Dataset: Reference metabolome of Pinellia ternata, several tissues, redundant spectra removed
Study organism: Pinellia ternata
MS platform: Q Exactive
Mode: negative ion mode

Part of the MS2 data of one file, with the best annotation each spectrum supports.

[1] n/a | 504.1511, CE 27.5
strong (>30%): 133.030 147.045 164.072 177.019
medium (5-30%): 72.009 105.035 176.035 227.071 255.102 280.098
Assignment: C24H26NO11- fits the precursor and fragments; [M-H]- of C24H27NO11. Structure not assigned.

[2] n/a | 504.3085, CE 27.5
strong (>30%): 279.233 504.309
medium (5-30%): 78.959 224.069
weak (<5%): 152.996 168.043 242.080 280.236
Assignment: Ion C25H47NO7P-, likely [M-H]- of C25H48NO7P; structure open. Likely class: Glycerophospholipids.
Candidates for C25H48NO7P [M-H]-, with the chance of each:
0.13 CCCCCC=CCC=CCCCCCCCC(=O)OCC(O)COP(=O)(O)OCCN(C)C (in silico)
0.13 CCCCCC=CCC=CCCCCCCCC(=O)OC(CO)COP(=O)(O)OCCN(C)C
0.74 none of these

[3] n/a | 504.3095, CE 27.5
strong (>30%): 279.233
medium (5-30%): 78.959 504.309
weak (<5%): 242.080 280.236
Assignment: Assigned ions: 279.233 C18H31O2-, 78.959 O3P-. Ion C25H47NO7P-, likely [M-H]- of C25H48NO7P; structure open.
Candidates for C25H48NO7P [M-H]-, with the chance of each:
0.13 CCCCCC=CCC=CCCCCCCCC(=O)OCC(O)COP(=O)(O)OCCN(C)C (in silico)
0.13 CCCCCC=CCC=CCCCCCCCC(=O)OC(CO)COP(=O)(O)OCCN(C)C
0.74 none of these

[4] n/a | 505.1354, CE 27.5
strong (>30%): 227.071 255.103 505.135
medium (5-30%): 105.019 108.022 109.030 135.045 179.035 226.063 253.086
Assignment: Ion C24H25O12-, likely [M-H]- of C24H26O12; structure open.

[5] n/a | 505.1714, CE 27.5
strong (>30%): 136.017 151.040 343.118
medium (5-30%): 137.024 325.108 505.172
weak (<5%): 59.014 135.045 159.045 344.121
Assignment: Assigned ions: 343.118 C19H19O6-, 151.040 C8H7O3-, 137.024 C7H5O3-. Ion C25H29O11-, likely [M-H]- of C25H30O11; structure open. Likely class: Lignan glycosides.

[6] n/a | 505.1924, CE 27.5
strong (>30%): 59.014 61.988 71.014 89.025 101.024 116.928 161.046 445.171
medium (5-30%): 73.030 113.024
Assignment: Composition C22H33O13-; not identified further. Likely class: Organooxygen compounds.

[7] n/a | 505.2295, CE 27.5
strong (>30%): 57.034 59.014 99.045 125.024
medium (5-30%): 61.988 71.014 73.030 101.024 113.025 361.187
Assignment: Fragment formulas: 99.045 C5H7O2-, 59.014 C2H3O2-. Ion C23H37O12-, likely [M-H]- of C23H38O12; structure open.

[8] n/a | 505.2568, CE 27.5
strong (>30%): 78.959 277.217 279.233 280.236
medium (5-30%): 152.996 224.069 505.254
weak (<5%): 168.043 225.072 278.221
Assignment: Fragments: 279.233 C18H31O2-, 277.217 C18H29O2-. [M-H]- of LPG 18:3, C24H43O9P (rule-based lipid annotation). The chain is known only by its carbons and double bonds.

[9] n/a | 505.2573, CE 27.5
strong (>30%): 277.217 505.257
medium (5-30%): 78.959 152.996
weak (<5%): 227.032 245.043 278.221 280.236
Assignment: Fragments are those of a lysophosphatidylglycerol. Mass fits LPG 18:3, C24H43O9P, as [M-H]-.

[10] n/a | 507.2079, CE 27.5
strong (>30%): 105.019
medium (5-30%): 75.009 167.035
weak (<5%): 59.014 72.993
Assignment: Assigned ions: 167.035 C8H7O4-, 105.019 C3H5O4-, 75.009 C2H3O3-, 59.014 C2H3O2-. Level 4: C22H35O13-.

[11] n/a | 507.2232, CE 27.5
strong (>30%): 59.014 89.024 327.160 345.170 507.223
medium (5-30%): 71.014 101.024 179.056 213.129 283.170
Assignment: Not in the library, but it fragments like a known compound (CC(C)=CCc1cc(OC2OC(CO)C(O)C(O)C2O)cc(CC=C(C)C)c1C(O)C(=O)O) offset by +42.0106 = +C2H2O. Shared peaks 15, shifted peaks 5. So [M-H]- of C26H36O10. The link is tentative.

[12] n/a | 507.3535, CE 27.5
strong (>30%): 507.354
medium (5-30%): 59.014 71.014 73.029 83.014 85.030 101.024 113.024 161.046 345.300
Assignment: Composition C26H51O9-; not identified further.

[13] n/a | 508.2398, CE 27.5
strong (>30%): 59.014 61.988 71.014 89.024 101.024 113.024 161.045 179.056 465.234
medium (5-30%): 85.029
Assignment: Tentative composition C22H38NO12-.

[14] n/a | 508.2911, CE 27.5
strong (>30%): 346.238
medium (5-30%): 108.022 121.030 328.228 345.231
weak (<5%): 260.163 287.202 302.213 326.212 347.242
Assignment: Fragments: 346.238 C21H32NO3-, 328.228 C21H30NO2-, 121.030 C7H5O2-. Ion C27H42NO8-, likely [M-H]- of C27H43NO8; structure open.

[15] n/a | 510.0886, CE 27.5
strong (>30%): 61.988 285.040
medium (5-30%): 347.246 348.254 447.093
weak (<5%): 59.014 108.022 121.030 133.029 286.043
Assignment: Assigned ions: 285.040 C15H9O6-, 133.029 C8H5O2-. Formula only (level 4): ion C21H20NO14-; adduct uncertain.

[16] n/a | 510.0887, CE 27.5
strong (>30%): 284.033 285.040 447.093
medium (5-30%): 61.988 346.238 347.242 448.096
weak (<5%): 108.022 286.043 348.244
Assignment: Ion C21H20NO14-; neutral C21H21NO14, RDBE 12; structure open.

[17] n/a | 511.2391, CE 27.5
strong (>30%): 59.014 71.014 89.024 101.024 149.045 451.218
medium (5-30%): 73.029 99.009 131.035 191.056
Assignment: Composition C22H39O13-; not identified further.

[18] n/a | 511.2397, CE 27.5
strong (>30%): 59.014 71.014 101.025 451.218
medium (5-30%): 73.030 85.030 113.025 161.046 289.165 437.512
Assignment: Composition C22H39O13-; not identified further.

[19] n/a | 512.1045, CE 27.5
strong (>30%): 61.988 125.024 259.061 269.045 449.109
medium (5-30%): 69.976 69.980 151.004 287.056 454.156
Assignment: Precursor ion composition C21H22NO14-; no structure assigned.

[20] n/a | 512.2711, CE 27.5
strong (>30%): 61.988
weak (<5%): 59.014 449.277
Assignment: Level 4: C22H42NO12-.

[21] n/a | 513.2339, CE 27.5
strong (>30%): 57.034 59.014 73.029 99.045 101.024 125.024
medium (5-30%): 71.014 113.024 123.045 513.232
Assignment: Ion C25H37O11-, likely [M-H]- of C25H38O11; structure open.
Candidates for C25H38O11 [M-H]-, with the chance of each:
0.06 CC1=CC(=O)CC(C)(C)C1C=CC(C)OC1OC(COC(=O)CC(C)(O)CC(=O)O)C(O)C(O)C1O (in silico)
0.05 CC1=CC(=O)CC(C)(C)C1C=CC(C)OC1OC(CO)C(O)C(OC(=O)CC(C)(O)CC(=O)O)C1O (in silico)
0.89 none of these

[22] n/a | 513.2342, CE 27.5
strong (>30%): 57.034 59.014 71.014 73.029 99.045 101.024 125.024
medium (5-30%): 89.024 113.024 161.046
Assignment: Ion C25H37O11-, likely [M-H]- of C25H38O11; structure open.
Candidates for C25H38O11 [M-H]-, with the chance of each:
0.06 CC1=CC(=O)CC(C)(C)C1C=CC(C)OC1OC(COC(=O)CC(C)(O)CC(=O)O)C(O)C(O)C1O (in silico)
0.05 CC1=CC(=O)CC(C)(C)C1C=CC(C)OC1OC(CO)C(O)C(OC(=O)CC(C)(O)CC(=O)O)C1O (in silico)
0.89 none of these

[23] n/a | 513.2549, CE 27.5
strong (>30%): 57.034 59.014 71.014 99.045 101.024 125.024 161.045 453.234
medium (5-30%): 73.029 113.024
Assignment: Composition C22H41O13-; not identified further.

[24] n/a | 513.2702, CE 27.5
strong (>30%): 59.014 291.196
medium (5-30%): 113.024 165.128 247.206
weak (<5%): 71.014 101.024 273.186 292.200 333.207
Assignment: Composition C26H41O10-; not identified further.

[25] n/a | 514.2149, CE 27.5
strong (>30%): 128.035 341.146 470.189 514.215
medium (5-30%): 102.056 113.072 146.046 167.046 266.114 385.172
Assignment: Fragments: 470.189 C19H28N5O9-, 128.035 C5H6NO3-. Ion C21H32N5O10-, likely [M-H]- of C21H33N5O10; structure open. Likely class: Polypeptides.

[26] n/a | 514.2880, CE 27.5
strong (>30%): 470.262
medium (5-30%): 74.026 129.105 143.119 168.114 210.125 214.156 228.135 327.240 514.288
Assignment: Ion C23H40N5O8-, likely [M-H]- of C23H41N5O8; structure open.

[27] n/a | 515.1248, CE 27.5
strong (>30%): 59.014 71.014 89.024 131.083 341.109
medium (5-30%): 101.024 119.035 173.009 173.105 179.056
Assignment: Main product ions: 341.109 C12H21O11-, 59.014 C2H3O2-. Ion C18H27O17-, likely [M-H]- of C18H28O17; structure open.

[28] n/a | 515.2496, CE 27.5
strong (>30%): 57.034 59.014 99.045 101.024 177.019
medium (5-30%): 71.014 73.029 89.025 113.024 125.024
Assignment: Composition C25H39O11-; not identified further. Likely class: Saccharolipids.

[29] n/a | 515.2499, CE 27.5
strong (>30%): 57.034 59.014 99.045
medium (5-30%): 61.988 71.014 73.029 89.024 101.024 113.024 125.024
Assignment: Composition C25H39O11-; not identified further.

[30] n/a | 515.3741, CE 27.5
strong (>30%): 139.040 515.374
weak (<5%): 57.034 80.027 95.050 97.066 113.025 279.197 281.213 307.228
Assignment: Ion C32H51O5-, likely [M-H]- of C32H52O5; structure open.

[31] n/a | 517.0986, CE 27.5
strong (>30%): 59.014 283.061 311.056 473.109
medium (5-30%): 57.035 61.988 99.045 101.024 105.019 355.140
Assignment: Composition C24H21O13-; not identified further. Likely class: Flavonoids.

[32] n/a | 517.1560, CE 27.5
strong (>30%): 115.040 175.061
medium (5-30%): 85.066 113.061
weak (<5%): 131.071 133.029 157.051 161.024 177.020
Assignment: Tentative composition C22H29O14-.

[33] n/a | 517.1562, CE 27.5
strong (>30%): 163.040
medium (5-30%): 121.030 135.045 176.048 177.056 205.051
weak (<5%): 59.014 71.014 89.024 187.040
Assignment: Ion C22H29O14-, likely [M+HCOO]- of C21H28O12; structure open.

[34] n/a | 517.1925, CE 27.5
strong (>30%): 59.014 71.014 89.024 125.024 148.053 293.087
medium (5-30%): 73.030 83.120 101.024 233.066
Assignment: Assigned ions: 293.087 C11H17O9-, 233.066 C9H13O7-, 125.024 C6H5O3-, 89.024 C3H5O3-, 71.014 C3H3O2-, 59.014 C2H3O2-. Ion C23H33O13-, likely [M+HCOO]- of C22H32O11; structure open.

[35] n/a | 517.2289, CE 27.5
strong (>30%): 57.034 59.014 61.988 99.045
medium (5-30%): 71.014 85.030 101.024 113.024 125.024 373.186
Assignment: Fragments: 125.024 C6H5O3-, 99.045 C5H7O2-, 59.014 C2H3O2-, 57.034 C3H5O-. Composition C24H37O12-; not identified further.

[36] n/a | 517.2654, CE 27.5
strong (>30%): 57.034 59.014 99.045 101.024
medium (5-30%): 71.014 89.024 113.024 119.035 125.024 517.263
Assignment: Ion C25H41O11-, likely [M-H]- of C25H42O11; structure open.

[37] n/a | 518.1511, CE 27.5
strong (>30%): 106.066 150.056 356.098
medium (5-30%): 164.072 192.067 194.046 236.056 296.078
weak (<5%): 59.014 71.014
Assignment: Composition C21H28NO14-; not identified further.

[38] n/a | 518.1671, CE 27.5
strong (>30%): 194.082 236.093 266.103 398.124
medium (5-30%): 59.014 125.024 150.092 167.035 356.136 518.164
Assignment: Main product ions: 236.093 C12H14NO4-, 194.082 C10H12NO3-. Tentative composition C25H28NO11-.
